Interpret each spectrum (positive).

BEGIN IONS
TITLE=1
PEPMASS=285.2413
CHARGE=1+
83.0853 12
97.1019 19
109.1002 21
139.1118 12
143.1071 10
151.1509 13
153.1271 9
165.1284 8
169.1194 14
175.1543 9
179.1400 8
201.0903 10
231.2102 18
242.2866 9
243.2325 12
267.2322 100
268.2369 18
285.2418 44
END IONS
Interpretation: Composition C17H33O3+; not identified further. (p = 0.97). Observed at 6.2 min.
Assigned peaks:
  83.0853 C6H11+
  97.1019 C7H13+ (loss of C10H20O3)
  109.1002 C8H13+ (loss of C9H20O3)
  139.1118 C9H15O+ (loss of C8H18O2)
  143.1071 C8H15O2+ (loss of C9H18O)
  153.1271 C10H17O+ (loss of C7H16O2)
  231.2102 C17H27+ (loss of 3 H2O)
  243.2325 C15H31O2+ (loss of C2H2O)
  267.2322 C17H31O2+ (loss of H2O)
  285.2418 precursor

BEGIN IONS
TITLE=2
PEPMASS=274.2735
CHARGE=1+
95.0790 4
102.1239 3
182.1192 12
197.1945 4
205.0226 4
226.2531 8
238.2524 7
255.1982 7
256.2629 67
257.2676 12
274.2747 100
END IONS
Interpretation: Ion C16H36NO2+, likely [M+H]+ of C16H35NO2; structure open. (p = 0.93). Observed at 5.1 min.
Assigned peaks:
  226.2531 C15H32N+ (loss of CH4O2)
  238.2524 C16H32N+ (loss of 2 H2O)
  256.2629 C16H34NO+ (loss of H2O)
  274.2747 precursor

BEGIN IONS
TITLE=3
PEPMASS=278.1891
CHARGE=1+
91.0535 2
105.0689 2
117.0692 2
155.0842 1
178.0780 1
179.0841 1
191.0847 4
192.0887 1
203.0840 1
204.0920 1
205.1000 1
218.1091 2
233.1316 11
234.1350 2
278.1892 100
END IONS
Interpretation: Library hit: Amitriptyline; C20H23N; [M+H]+; CN(C)CCC=C1c2ccccc2CCc2ccccc21. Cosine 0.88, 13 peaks. Observed at 4.1 min.
Assigned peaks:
  91.0535 C7H7+ benzyl/tropylium
  105.0689 C8H9+ (loss of C12H15N)
  117.0692 C9H9+ (loss of C11H15N)
  155.0842 C12H11+ (loss of C8H13N)
  179.0841 C14H11+ (loss of C6H13N)
  191.0847 C15H11+ (loss of C5H13N)
  205.1000 C16H13+ (piece *C=C1c2ccccc2CCc2ccccc21)
  233.1316 C18H17+ (loss of C2H7N)
  278.1892 precursor

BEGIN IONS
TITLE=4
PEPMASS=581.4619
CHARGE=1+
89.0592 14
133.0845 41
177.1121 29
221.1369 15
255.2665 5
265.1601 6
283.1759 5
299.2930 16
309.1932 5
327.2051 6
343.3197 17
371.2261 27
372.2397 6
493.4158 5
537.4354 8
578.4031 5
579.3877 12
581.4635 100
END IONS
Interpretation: Ion C31H65O9+, likely [M+H]+ of C31H64O9; structure open. (p = 0.94). Observed at 7.7 min.
Ranked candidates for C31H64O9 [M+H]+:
  CCCCCCCCCCCCCCCOCCOCCOCCOCCOCCOCCOCCOCCO: 0.28
  other: 0.72
Assigned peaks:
  255.2665 C17H35O+
  283.1759 C12H27O7+
  299.2930 C19H39O2+
  343.3197 C21H43O3+
  371.2261 C16H35O9+
  537.4354 C29H61O8+ (loss of C2H4O)
  581.4635 precursor

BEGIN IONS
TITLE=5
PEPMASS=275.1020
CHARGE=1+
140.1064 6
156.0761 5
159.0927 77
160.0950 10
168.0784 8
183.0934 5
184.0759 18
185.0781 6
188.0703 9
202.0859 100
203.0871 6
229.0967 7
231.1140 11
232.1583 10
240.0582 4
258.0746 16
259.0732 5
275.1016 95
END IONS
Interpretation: Ion C14H15N2O4+, likely [M+H]+ of C14H14N2O4; structure open. (p = 0.93). Observed at 2.2 min.
Ranked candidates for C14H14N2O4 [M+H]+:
  CC1(C(=O)O)NC(C(=O)O)Cc2c1[nH]c1ccccc21: 0.15
  O=C(O)CC1NC(C(=O)O)Cc2c1[nH]c1ccccc21 (in silico): 0.11
  other: 0.74
Assigned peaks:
  159.0927 C10H11N2+ (loss of C4H4O4)
  184.0759 C12H10NO+ (loss of C2H5NO3)
  188.0703 C11H10NO2+ (loss of C3H5NO2)
  202.0859 C12H12NO2+ (loss of C2H3NO2)
  229.0967 C13H13N2O2+ (loss of CH2O2)
  231.1140 C13H15N2O2+ (loss of CO2)
  258.0746 C14H12NO4+ (loss of NH3)
  275.1016 precursor

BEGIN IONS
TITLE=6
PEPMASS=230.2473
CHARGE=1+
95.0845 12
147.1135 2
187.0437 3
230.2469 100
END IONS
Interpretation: Composition C14H32NO+; not identified further. (p = 0.95). Observed at 5.1 min.
Assigned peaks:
  95.0845 C7H11+ (loss of C7H21NO)
  230.2469 precursor

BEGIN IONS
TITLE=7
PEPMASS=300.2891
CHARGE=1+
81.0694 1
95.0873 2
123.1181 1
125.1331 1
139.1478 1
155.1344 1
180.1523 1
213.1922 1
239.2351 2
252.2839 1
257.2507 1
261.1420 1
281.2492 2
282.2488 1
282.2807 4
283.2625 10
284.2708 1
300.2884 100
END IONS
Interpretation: Composition C18H38NO2+; not identified further. (p = 1.00). Observed at 6.8 min.
Ranked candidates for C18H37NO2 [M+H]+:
  Palmitoylethanolamide, CCCCCCCCCCCCCCCC(=O)NCCO: 0.21
  N-(3-hydroxypropyl)pentadecanamide, CCCCCCCCCCCCCCC(=O)NCCCO: 0.04
  other: 0.75
Assigned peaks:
  81.0694 C6H9+
  125.1331 C9H17+ (loss of C9H21NO2)
  139.1478 C10H19+ (loss of C8H19NO2)
  239.2351 C16H31O+ (loss of C2H7NO)
  282.2807 C18H36NO+ (loss of H2O)
  283.2625 C18H35O2+ (loss of NH3)
  300.2884 precursor

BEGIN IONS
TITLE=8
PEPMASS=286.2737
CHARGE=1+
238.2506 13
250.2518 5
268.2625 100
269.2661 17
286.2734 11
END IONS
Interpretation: Composition C17H36NO2+; not identified further. (p = 1.00). Observed at 5.2 min.
Assigned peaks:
  238.2506 C16H32N+ (loss of CH4O2)
  250.2518 C17H32N+ (loss of 2 H2O)
  268.2625 C17H34NO+ (loss of H2O)
  286.2734 precursor

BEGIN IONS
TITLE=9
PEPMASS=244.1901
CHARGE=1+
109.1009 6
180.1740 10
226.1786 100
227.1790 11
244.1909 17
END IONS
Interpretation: Ion C13H26NO3+, likely [M+H]+ of C13H25NO3; structure open. (p = 0.94). Observed at 4.1 min.
Ranked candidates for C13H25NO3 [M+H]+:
  13-amino-13-oxotridecanoic acid, NC(=O)CCCCCCCCCCCC(=O)O (in silico): 0.08
  N-Undecanoylglycine, CCCCCCCCCCC(=O)NCC(=O)O: 0.05
  NCCCC(=O)CCCCCCCCC(=O)O (in silico): 0.04
  other: 0.83
Assigned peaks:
  109.1009 C8H13+ (loss of C5H13NO3)
  180.1740 C12H22N+ (loss of CH2O2 + H2O)
  226.1786 C13H24NO2+ (loss of H2O)
  244.1909 precursor

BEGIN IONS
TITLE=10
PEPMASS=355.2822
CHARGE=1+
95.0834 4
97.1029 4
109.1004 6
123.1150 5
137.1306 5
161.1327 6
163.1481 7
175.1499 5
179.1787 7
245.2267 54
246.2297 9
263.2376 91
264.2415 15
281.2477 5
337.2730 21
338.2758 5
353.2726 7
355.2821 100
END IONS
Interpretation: Ion C21H39O4+, likely [M+H]+ of C21H38O4; structure open. (p = 0.95). Observed at 7.1 min.
Assigned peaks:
  109.1004 C8H13+
  161.1327 C12H17+ (loss of C9H22O4)
  163.1481 C12H19+ (loss of C9H20O4)
  179.1787 C13H23+ (loss of C8H16O4)
  245.2267 C18H29+ (loss of C3H10O4)
  263.2376 C18H31O+ (loss of C3H8O3)
  281.2477 C18H33O2+ (loss of C3H6O2)
  337.2730 C21H37O3+ (loss of H2O)
  355.2821 precursor

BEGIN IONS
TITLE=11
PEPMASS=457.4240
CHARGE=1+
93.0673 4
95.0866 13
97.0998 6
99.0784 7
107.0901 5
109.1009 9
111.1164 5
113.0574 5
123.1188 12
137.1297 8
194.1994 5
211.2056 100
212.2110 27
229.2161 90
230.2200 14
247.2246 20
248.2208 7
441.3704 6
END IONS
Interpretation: Composition C28H57O4+; not identified further. (p = 0.99). Observed at 7.0 min.
Assigned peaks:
  95.0866 C7H11+
  97.0998 C7H13+
  109.1009 C8H13+
  111.1164 C8H15+
  211.2056 C14H27O+
  229.2161 C14H29O2+
  247.2246 C14H31O3+

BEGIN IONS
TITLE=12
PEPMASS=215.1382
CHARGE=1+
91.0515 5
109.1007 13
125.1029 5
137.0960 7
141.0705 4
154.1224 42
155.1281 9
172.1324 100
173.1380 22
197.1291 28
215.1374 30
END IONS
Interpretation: Ion C10H19N2O3+, likely [M+H]+ of C10H18N2O3; structure open. (p = 0.98). Observed at 2.6 min.
Ranked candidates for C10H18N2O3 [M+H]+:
  Dethiobiotin, CC1NC(=O)NC1CCCCCC(=O)O: 0.39
  2-[1-[(carbamoylamino)methyl]cyclohexyl]acetic acid, NC(=O)NCC1(CC(=O)O)CCCCC1: 0.16
  other: 0.45
Assigned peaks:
  109.1007 C8H13+ (loss of C2H6N2O3)
  137.0960 C9H13O+ (loss of CH6N2O2)
  154.1224 C9H16NO+ (loss of CH3NO2)
  172.1324 C9H18NO2+ (loss of HNCO)
  197.1291 C10H17N2O2+ (loss of H2O)
  215.1374 precursor

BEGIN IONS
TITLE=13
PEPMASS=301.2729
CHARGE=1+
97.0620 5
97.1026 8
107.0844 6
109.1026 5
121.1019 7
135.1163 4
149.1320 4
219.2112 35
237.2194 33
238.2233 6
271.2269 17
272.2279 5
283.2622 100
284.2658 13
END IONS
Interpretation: Ion C18H37O3+, likely [M+H]+ of C18H36O3; structure open. (p = 0.99). Observed at 7.3 min.
Ranked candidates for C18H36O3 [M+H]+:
  ethyl 16-hydroxyhexadecanoate, CCOC(=O)CCCCCCCCCCCCCCCO: 0.06
  ethyl 3-hydroxyhexadecanoate, CCCCCCCCCCCCCC(O)CC(=O)OCC: 0.05
  other: 0.89
Assigned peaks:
  107.0844 C8H11+ (loss of C10H26O3)
  121.1019 C9H13+ (loss of C9H24O3)
  135.1163 C10H15+ (loss of C8H22O3)
  149.1320 C11H17+ (loss of C7H20O3)
  219.2112 C16H27+ (loss of C2H10O3)
  237.2194 C16H29O+ (loss of C2H8O2)
  271.2269 C16H31O3+ (loss of C2H6)
  283.2622 C18H35O2+ (loss of H2O)

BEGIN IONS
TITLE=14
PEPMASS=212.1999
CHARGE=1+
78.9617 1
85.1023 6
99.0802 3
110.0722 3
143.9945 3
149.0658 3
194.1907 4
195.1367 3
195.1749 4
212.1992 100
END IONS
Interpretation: Composition C13H26NO+; not identified further. (p = 0.93). Observed at 4.0 min.
Assigned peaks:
  85.1023 C6H13+ (loss of C7H13NO)
  99.0802 C6H11O+ (loss of C7H15N)
  194.1907 C13H24N+ (loss of H2O)
  195.1749 C13H23O+ (loss of NH3)
  212.1992 precursor

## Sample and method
Organism: Homo sapiens
Acquired on: maXis
Preparation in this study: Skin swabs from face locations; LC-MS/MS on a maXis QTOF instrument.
Material: facial skin swab
Time: day 14, 88 hours after use
Treatment: Colgate facial cleanser
Project: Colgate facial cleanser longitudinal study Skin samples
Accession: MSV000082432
